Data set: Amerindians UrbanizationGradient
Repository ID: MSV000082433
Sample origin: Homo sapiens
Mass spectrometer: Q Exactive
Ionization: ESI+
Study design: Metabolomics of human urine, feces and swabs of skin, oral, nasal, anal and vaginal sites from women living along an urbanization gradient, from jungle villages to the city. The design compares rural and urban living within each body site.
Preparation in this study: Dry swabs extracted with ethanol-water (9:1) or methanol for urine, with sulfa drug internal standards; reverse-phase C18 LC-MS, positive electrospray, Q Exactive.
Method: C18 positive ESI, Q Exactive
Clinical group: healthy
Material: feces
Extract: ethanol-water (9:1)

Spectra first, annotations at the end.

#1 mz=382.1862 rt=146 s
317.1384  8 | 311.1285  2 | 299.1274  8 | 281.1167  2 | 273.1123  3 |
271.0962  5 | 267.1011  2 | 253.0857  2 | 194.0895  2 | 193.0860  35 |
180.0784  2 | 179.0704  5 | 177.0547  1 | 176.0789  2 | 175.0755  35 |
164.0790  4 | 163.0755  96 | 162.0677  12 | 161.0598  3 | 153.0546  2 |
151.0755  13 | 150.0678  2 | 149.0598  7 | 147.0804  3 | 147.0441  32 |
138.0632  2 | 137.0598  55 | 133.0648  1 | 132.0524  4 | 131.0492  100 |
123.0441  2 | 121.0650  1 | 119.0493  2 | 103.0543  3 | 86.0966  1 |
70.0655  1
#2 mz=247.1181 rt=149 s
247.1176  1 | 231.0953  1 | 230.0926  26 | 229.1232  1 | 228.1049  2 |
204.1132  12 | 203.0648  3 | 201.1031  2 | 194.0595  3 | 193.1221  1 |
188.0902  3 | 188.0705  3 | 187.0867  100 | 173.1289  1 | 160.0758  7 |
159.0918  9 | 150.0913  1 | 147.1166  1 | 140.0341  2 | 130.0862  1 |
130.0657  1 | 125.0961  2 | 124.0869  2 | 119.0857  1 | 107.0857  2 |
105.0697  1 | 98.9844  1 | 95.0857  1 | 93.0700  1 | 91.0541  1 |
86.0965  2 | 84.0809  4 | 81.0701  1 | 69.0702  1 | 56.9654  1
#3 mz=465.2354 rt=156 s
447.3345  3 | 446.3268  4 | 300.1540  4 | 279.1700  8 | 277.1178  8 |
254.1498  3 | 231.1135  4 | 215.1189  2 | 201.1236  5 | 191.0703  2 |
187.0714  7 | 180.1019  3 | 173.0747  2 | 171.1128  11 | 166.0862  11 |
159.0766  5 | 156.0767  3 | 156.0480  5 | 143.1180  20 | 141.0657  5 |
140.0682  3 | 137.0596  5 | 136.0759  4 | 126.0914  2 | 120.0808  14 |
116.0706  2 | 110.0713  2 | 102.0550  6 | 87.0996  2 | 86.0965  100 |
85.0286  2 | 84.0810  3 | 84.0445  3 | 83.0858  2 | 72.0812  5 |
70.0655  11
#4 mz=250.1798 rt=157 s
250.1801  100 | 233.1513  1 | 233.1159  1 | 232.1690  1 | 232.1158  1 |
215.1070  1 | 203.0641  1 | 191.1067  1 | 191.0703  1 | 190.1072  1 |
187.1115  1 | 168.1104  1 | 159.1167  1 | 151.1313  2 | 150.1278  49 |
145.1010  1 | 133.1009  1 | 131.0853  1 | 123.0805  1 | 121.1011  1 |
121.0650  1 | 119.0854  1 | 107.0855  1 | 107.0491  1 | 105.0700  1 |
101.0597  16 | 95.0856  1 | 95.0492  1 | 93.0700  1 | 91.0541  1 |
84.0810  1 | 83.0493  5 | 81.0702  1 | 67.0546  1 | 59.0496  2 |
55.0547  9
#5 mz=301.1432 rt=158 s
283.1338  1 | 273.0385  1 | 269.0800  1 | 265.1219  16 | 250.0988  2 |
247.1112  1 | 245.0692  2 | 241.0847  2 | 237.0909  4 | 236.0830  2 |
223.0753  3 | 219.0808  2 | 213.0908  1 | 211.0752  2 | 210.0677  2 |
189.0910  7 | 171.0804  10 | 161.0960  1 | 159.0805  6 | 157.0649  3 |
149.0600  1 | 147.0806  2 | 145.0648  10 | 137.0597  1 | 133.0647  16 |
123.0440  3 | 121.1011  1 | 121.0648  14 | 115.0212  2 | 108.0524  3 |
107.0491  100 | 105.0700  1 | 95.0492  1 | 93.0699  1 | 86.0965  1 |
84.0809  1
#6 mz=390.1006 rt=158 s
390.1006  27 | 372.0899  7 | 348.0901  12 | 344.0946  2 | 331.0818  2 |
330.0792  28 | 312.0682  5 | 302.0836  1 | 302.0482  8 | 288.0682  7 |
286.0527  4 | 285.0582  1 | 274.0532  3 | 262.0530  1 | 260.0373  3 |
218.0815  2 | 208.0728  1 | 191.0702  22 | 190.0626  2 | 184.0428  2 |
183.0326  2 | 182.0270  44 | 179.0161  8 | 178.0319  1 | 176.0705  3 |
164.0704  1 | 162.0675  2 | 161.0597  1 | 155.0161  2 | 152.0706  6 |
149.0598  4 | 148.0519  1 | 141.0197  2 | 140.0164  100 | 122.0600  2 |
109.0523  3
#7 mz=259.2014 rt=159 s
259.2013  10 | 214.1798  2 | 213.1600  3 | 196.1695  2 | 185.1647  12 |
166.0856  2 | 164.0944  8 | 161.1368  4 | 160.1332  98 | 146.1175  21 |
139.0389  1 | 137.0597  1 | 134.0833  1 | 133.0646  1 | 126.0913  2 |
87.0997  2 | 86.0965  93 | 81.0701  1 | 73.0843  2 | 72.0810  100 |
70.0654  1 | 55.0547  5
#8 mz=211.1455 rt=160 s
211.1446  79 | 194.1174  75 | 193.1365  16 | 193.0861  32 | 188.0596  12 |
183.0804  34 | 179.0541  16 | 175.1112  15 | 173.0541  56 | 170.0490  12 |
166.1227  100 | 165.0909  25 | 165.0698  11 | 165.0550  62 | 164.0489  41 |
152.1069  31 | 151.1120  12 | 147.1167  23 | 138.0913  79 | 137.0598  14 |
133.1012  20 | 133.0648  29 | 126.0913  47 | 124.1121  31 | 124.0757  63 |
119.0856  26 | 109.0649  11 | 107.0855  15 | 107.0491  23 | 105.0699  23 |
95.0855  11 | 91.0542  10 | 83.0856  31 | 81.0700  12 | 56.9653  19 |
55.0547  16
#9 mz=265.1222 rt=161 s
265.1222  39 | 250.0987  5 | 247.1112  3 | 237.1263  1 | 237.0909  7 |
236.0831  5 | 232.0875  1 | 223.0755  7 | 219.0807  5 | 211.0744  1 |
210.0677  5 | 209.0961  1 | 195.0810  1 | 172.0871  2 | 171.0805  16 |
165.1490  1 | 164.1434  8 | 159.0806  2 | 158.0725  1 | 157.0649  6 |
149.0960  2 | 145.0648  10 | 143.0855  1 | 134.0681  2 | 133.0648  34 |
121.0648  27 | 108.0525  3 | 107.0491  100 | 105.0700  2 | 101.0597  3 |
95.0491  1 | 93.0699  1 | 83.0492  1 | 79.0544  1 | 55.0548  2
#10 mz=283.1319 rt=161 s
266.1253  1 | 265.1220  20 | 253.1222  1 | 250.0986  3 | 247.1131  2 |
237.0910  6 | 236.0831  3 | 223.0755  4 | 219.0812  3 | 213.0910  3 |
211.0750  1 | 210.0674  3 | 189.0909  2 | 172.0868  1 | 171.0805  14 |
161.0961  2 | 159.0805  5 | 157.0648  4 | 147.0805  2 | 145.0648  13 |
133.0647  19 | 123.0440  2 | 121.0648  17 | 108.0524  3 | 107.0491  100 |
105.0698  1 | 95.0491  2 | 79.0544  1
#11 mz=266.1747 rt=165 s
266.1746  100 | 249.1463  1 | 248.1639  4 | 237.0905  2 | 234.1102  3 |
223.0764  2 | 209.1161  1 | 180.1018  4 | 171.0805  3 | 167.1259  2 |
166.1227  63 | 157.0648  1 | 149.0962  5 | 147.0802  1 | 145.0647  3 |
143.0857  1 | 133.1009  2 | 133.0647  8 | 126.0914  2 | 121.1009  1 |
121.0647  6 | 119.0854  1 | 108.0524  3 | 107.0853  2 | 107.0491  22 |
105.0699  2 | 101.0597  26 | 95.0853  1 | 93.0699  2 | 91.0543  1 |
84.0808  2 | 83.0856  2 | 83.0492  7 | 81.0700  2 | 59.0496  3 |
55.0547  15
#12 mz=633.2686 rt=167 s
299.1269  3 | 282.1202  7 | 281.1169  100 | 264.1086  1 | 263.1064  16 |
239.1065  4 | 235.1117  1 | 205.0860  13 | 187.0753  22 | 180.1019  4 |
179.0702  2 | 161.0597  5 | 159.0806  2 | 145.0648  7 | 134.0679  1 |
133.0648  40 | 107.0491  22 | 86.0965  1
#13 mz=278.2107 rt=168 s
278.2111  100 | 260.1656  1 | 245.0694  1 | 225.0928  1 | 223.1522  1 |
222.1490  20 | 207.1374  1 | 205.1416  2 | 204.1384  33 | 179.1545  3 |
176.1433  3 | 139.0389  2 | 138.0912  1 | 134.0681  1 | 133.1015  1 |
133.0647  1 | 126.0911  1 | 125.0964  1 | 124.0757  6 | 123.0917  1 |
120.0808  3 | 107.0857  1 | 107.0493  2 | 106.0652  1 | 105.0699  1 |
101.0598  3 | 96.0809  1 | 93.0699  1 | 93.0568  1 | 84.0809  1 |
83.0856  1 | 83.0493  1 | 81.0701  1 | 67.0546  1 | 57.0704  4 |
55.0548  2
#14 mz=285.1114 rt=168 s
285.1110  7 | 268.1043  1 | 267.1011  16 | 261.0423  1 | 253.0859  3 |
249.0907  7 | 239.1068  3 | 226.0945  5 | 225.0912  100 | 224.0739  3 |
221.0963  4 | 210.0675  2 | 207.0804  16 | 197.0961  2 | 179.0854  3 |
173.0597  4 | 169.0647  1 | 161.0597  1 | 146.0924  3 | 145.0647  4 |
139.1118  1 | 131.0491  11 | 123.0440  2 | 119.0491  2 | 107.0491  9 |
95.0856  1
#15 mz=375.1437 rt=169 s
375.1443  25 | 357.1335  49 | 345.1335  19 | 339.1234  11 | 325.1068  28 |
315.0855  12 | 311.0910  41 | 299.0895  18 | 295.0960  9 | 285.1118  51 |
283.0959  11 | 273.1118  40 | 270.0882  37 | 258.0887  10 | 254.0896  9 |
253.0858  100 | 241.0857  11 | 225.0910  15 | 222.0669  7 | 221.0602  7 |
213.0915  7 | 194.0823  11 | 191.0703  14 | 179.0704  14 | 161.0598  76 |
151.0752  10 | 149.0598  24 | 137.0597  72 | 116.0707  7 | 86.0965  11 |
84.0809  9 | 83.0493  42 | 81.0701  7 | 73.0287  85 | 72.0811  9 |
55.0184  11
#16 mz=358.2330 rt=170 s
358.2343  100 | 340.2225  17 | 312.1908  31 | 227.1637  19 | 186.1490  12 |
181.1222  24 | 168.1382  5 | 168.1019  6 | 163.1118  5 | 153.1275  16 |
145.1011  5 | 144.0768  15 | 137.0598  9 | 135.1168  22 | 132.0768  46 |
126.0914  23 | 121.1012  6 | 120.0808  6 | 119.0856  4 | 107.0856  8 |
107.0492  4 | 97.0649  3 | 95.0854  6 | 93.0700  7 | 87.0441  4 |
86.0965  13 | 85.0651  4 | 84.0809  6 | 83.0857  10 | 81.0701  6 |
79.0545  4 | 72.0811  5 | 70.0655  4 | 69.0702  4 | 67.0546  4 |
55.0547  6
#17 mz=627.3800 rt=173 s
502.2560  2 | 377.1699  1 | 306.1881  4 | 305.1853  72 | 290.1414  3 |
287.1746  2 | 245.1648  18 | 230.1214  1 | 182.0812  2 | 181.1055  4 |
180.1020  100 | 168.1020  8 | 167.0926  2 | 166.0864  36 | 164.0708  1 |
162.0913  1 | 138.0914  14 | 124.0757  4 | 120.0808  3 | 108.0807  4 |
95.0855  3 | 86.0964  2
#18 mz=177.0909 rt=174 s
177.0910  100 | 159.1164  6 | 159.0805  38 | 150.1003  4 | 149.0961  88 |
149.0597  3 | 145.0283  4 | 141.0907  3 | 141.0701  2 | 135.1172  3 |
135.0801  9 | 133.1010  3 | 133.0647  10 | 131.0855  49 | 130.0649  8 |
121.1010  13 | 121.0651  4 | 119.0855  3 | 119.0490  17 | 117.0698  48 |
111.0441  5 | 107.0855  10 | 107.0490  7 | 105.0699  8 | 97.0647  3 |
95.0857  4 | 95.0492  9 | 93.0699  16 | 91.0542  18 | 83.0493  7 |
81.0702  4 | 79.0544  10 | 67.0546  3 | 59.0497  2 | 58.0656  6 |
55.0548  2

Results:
1 (382.1862): Likely formula C19H24O7 ([M+NH4]+, ion C19H28NO7+).
Annotated peaks: 131.0492 C9H7O+ | 137.0598 C8H9O2+ | 147.0441 C9H7O2+ | 149.0598 C9H9O2+ | 151.0755 C9H11O2+ | 162.0677 C10H10O2+• | 163.0755 C10H11O2+ | 175.0755 C11H11O2+ | 179.0704 C10H11O3+ | 193.0860 C11H13O3+ (C8H15NO4 lost) | 271.0962 C16H15O4+ (C3H13NO3 lost) | 299.1274 C18H19O4+ (CH9NO3 lost) | 317.1384 C18H21O5+ (CH7NO2 lost)
Possible structures for C19H24O7 [M+NH4]+ (probability): COc1cc(C(O)C(CO)Oc2ccc(CCCO)cc2O)ccc1O: 21% | none of these: 79%
2 (247.1181): Likely formula C12H14N4O2 ([M+H]+, ion C12H15N4O2+).
Annotated peaks: 159.0918 C10H11N2+ (C2H4N2O2 lost) | 160.0758 C10H10NO+ (C2H5N3O lost) | 187.0867 C11H11N2O+ (CH4N2O lost) | 204.1132 C11H14N3O+ (HNCO lost) | 230.0926 C12H12N3O2+ (NH3 lost) | 247.1176 precursor
3 (465.2354): Likely formula C22H32N4O7 ([M+H]+, ion C22H33N4O7+).
Annotated peaks: 70.0655 C4H8N+ | 72.0812 C4H10N+ | 86.0965 C5H12N+ | 102.0550 C4H8NO2+ | 120.0808 C8H10N+ | 136.0759 C8H10NO+ | 137.0596 C8H9O2+ | 141.0657 C6H9N2O2+ | 143.1180 C7H15N2O+ | 159.0766 C6H11N2O3+ | 166.0862 C9H12NO2+ | 171.1128 C8H15N2O2+ | 187.0714 C7H11N2O4+ | 201.1236 C9H17N2O3+ | 231.1135 C13H15N2O2+ | 277.1178 C14H17N2O4+ (C8H16N2O3 lost) | 279.1700 C15H23N2O3+ (C7H10N2O4 lost) | 300.1540 C13H22N3O5+ (C9H11NO2 lost)
4 (250.1798): The ion is C15H24NO2+.
Annotated peaks: 55.0547 C4H7+ (C11H17NO2 lost) | 83.0493 C5H7O+ (C10H17NO lost) | 101.0597 C5H9O2+ (C10H15N lost) | 150.1278 C10H16N+ (C5H8O2 lost) | 250.1801 precursor
5 (301.1432): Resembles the [M+H-H2O]+ spectrum of Enterodiol (OCC(Cc1cccc(O)c1)C(CO)Cc1cccc(O)c1, m/z 285.1485); the precursor differs by +O. 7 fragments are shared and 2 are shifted. Ion formula C18H21O4+. Treat the relationship as a lead only.
Annotated peaks: 95.0492 C6H7O+ | 105.0700 C8H9+ (C10H12O4 lost) | 107.0491 C7H7O+ (C11H14O3 lost) | 121.0648 C8H9O+ (C10H12O3 lost) | 123.0440 C7H7O2+ (C11H14O2 lost) | 133.0647 C9H9O+ (C9H12O3 lost) | 137.0597 C8H9O2+ (C10H12O2 lost) | 145.0648 C10H9O+ (C8H12O3 lost) | 147.0806 C10H11O+ (C8H10O3 lost) | 149.0600 C9H9O2+ (C9H12O2 lost) | 157.0649 C11H9O+ (C7H12O3 lost) | 159.0805 C11H11O+ (C7H10O3 lost) | 161.0960 C11H13O+ (C7H8O3 lost) | 189.0910 C12H13O2+ (C6H8O2 lost) | 283.1338 C18H19O3+ (H2O lost)
6 (390.1006): Likely formula C19H19NO6S ([M+H]+, ion C19H20NO6S+).
Annotated peaks: 140.0164 C6H6NOS+ | 152.0706 C8H10NO2+ | 179.0161 C9H7O2S+ | 182.0270 C8H8NO2S+ | 191.0702 C11H11O3+ (C8H9NO3S lost) | 286.0527 C15H12NO3S+ (C4H8O3 lost) | 288.0682 C15H14NO3S+ (C4H6O3 lost) | 302.0482 C15H12NO4S+ (C4H8O2 lost) | 312.0682 C17H14NO3S+ (C2H6O3 lost) | 330.0792 C17H16NO4S+ (C2H4O2 lost) | 348.0901 C17H18NO5S+ (C2H2O lost) | 372.0899 C19H18NO5S+ (H2O lost) | 390.1006 precursor
7 (259.2014): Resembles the [M+H]+ spectrum of H-Leu-Ile-OH (CCC(C)C(NC(=O)C(N)CC(C)C)C(=O)O, m/z 245.1860); the precursor differs by +CH2. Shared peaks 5, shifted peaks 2. So [M+H]+ of C13H26N2O3. Reads as one more CH2 (methylated form or homolog). Treat the relationship as a lead only.
Annotated peaks: 55.0547 C4H7+ | 70.0654 C4H8N+ (C9H19NO3 lost) | 72.0810 C4H10N+ (C9H17NO3 lost) | 86.0965 C5H12N+ (C8H15NO3 lost) | 146.1175 C7H16NO2+ (C6H11NO lost) | 160.1332 C8H18NO2+ (C5H9NO lost) | 185.1647 C10H21N2O+ (C3H6O2 lost) | 259.2013 precursor
8 (211.1455): The ion is C11H19N2O2+.
Annotated peaks: 55.0547 C4H7+ (C7H12N2O2 lost) | 81.0700 C6H9+ (C5H10N2O2 lost) | 83.0856 C6H11+ (C5H8N2O2 lost) | 91.0542 C7H7+ (C4H12N2O2 lost) | 95.0855 C7H11+ (C4H8N2O2 lost) | 105.0699 C8H9+ (C3H10N2O2 lost) | 107.0491 C7H7O+ (C4H12N2O lost) | 107.0855 C8H11+ (C3H8N2O2 lost) | 109.0649 C7H9O+ (C4H10N2O lost) | 119.0856 C9H11+ (C2H8N2O2 lost) | 124.0757 C7H10NO+ (C4H9NO lost) | 124.1121 C8H14N+ (C3H5NO2 lost) | 126.0913 C7H12NO+ (C4H7NO lost) | 133.0648 C9H9O+ (C2H10N2O lost) | 133.1012 C10H13+ (CH6N2O2 lost) | 137.0598 C8H9O2+ (C3H10N2 lost) | 138.0913 C8H12NO+ (C3H7NO lost) | 151.1120 C10H15O+ (CH4N2O lost) | 152.1069 C9H14NO+ (C2H5NO lost) | 165.0909 C10H13O2+ (CH6N2 lost) | 166.1227 C10H16NO+ (CH3NO lost) | 194.1174 C11H16NO2+ (NH3 lost) | 211.1446 precursor
9 (265.1222): The ion is C18H17O2+. May be an in-source fragment of 5.
Annotated peaks: 107.0491 C7H7O+ (C11H10O lost) | 121.0648 C8H9O+ (C10H8O lost) | 133.0648 C9H9O+ (C9H8O lost) | 145.0648 C10H9O+ (C8H8O lost) | 157.0649 C11H9O+ (C7H8O lost) | 171.0805 C12H11O+ (C6H6O lost) | 219.0807 C16H11O+ (C2H6O lost) | 223.0755 C15H11O2+ (C3H6 lost) | 237.0909 C16H13O2+ (C2H4 lost) | 265.1222 precursor
10 (283.1319): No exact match. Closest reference: Enterodiol, OCC(Cc1cccc(O)c1)C(CO)Cc1cccc(O)c1 ([M+H-H2O]+ 285.1485), shifted by -2.0157 (-H2). 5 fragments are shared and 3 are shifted. Ion formula C18H19O3+. The formula is firmer than the structure.
Annotated peaks: 79.0544 C6H7+ | 105.0698 C8H9+ (C10H10O3 lost) | 107.0491 C7H7O+ (C11H12O2 lost) | 121.0648 C8H9O+ (C10H10O2 lost) | 133.0647 C9H9O+ (C9H10O2 lost) | 145.0648 C10H9O+ (C8H10O2 lost) | 147.0805 C10H11O+ (C8H8O2 lost) | 157.0648 C11H9O+ (C7H10O2 lost) | 159.0805 C11H11O+ (C7H8O2 lost) | 161.0961 C11H13O+ (C7H6O2 lost) | 171.0805 C12H11O+ (C6H8O2 lost) | 265.1220 C18H17O2+ (H2O lost)
11 (266.1747): The ion is C15H24NO3+.
Annotated peaks: 55.0547 C4H7+ | 59.0496 C3H7O+ | 83.0492 C5H7O+ (C10H17NO2 lost) | 101.0597 C5H9O2+ (C10H15NO lost) | 107.0491 C7H7O+ (C8H17NO2 lost) | 121.0647 C8H9O+ (C7H15NO2 lost) | 133.0647 C9H9O+ (C6H15NO2 lost) | 145.0647 C10H9O+ (C5H15NO2 lost) | 149.0962 C10H13O+ (C5H11NO2 lost) | 166.1227 C10H16NO+ (C5H8O2 lost) | 171.0805 C12H11O+ (C3H13NO2 lost) | 180.1018 C10H14NO2+ (C5H10O lost) | 248.1639 C15H22NO2+ (H2O lost) | 266.1746 precursor
12 (633.2686): No confident match or formula.
13 (278.2107): Likely formula C17H27NO2 ([M+H]+, ion C17H28NO2+).
Annotated peaks: 55.0548 C4H7+ | 57.0704 C4H9+ | 101.0598 C5H9O2+ (C12H19N lost) | 107.0493 C7H7O+ (C10H21NO lost) | 120.0808 C8H10N+ (C9H18O2 lost) | 124.0757 C7H10NO+ (C10H18O lost) | 176.1433 C12H18N+ (C5H10O2 lost) | 204.1384 C13H18NO+ (C4H10O lost) | 222.1490 C13H20NO2+ (C4H8 lost) | 278.2111 precursor
14 (285.1114): The ion is C17H17O4+. Possibly an in-source product of 15.
Annotated peaks: 107.0491 C7H7O+ (C10H10O3 lost) | 131.0491 C9H7O+ (C8H10O3 lost) | 173.0597 C11H9O2+ (C6H8O2 lost) | 207.0804 C15H11O+ (C2H6O3 lost) | 221.0963 C16H13O+ (CH2O2 + H2O lost) | 225.0912 C15H13O2+ (C2H4O2 lost) | 249.0907 C17H13O2+ (2 H2O lost) | 267.1011 C17H15O3+ (H2O lost) | 285.1110 precursor
15 (375.1437): The ion is best explained as C20H23O7+.
Annotated peaks: 55.0184 C3H3O+ | 73.0287 C3H5O2+ | 81.0701 C6H9+ | 83.0493 C5H7O+ | 137.0597 C8H9O2+ | 149.0598 C9H9O2+ | 151.0752 C9H11O2+ | 161.0598 C10H9O2+ | 179.0704 C10H11O3+ (C10H12O4 lost) | 191.0703 C11H11O3+ (C9H12O4 lost) | 213.0915 C14H13O2+ (C6H10O5 lost) | 225.0910 C15H13O2+ (C5H10O5 lost) | 241.0857 C15H13O3+ (C5H10O4 lost) | 253.0858 C16H13O3+ (C4H10O4 lost) | 258.0887 C15H14O4+• | 270.0882 C16H14O4+• | 273.1118 C16H17O4+ (C4H6O3 lost) | 283.0959 C17H15O4+ (C3H8O3 lost) | 285.1118 C17H17O4+ (C3H6O3 lost) | 295.0960 C18H15O4+ (C2H8O3 lost) | 299.0895 C17H15O5+ (C3H8O2 lost) | 311.0910 C18H15O5+ (C2H8O2 lost) | 315.0855 C17H15O6+ (C3H8O lost) | 325.1068 C19H17O5+ (CH6O2 lost) | 339.1234 C20H19O5+ (2 H2O lost) | 345.1335 C19H21O6+ (CH2O lost) | 357.1335 C20H21O6+ (H2O lost) | 375.1443 precursor
16 (358.2330): Best ion formula, uncertain: C17H32N3O5+.
Annotated peaks: 55.0547 C4H7+ | 67.0546 C5H7+ | 69.0702 C5H9+ | 70.0655 C4H8N+ | 72.0811 C4H10N+ | 79.0545 C6H7+ | 81.0701 C6H9+ | 83.0857 C6H11+ | 84.0809 C5H10N+ | 85.0651 C5H9O+ | 86.0965 C5H12N+ | 87.0441 C4H7O2+ | 93.0700 C7H9+ | 95.0854 C7H11+ | 97.0649 C6H9O+ | 107.0492 C7H7O+ | 107.0856 C8H11+ | 119.0856 C9H11+ | 120.0808 C8H10N+ | 126.0914 C7H12NO+ | 132.0768 C4H10N3O2+ | 135.1168 C10H15+ | 137.0598 C8H9O2+ | 144.0768 C5H10N3O2+ | 145.1011 C11H13+ | 153.1275 C10H17O+ | 163.1118 C11H15O+ (C6H17N3O4 lost) | 168.1019 C9H14NO2+ (C8H18N2O3 lost) | 168.1382 C10H18NO+ (C7H14N2O4 lost) | 181.1222 C11H17O2+ (C6H15N3O3 lost) | 186.1490 C10H20NO2+ (C7H12N2O3 lost) | 227.1637 C13H23O3+ (C4H9N3O2 lost) | 312.1908 C15H26N3O4+ (C2H6O lost) | 340.2225 C17H30N3O4+ (H2O lost) | 358.2343 precursor
17 (627.3800): No annotation.
18 (177.0909): The ion is C11H13O2+.
Annotated peaks: 79.0544 C6H7+ (C5H6O2 lost) | 81.0702 C6H9+ (C5H4O2 lost) | 83.0493 C5H7O+ (C6H6O lost) | 91.0542 C7H7+ (C4H6O2 lost) | 93.0699 C7H9+ (C4H4O2 lost) | 95.0492 C6H7O+ (C5H6O lost) | 95.0857 C7H11+ (C4H2O2 lost) | 105.0699 C8H9+ (C3H4O2 lost) | 107.0490 C7H7O+ (C4H6O lost) | 107.0855 C8H11+ (C3H2O2 lost) | 111.0441 C6H7O2+ (C5H6 lost) | 117.0698 C9H9+ (C2H4O2 lost) | 119.0490 C8H7O+ (C3H6O lost) | 121.0651 C8H9O+ (C3H4O lost) | 131.0855 C10H11+ (CH2O2 lost) | 133.0647 C9H9O+ (C2H4O lost) | 135.0801 C9H11O+ (C2H2O lost) | 149.0961 C10H13O+ (CO lost) | 159.0805 C11H11O+ (H2O lost) | 177.0910 precursor
